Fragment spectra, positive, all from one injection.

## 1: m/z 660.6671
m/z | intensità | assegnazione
252.2694 | 12 | C17H34N+
264.2342 | 3 | 
264.2696 | 100 | C18H34N+
282.2802 | 21 | C18H36NO+
292.3012 | 12 | C20H38N+
310.3113 | 2 | 
396.4217 | 3 | 
Interpretation: Fragments are those of a ceramide. Mass fits Cer 18:1;O2/26:0, C44H87NO3, as [M+H-H2O]+. tR 26.2 min.

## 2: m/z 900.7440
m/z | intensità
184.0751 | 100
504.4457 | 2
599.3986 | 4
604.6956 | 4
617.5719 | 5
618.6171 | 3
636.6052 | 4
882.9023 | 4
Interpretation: phosphatidylcholine; PC 44:1; C52H102NO8P; [M+H]+. tR 26.0 min.

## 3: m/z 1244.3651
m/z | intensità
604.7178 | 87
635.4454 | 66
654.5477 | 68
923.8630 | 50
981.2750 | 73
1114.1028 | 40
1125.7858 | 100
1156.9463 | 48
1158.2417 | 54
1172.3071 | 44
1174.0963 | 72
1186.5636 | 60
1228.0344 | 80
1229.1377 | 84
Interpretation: Not annotated. tR 26.0 min.

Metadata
Sample origin: Homo sapiens
Instrument: LTQ Orbitrap Velos
Time: 48 h
Treatment: viral protein S plasmid
Strain: HEK293T
Material: cells
Title: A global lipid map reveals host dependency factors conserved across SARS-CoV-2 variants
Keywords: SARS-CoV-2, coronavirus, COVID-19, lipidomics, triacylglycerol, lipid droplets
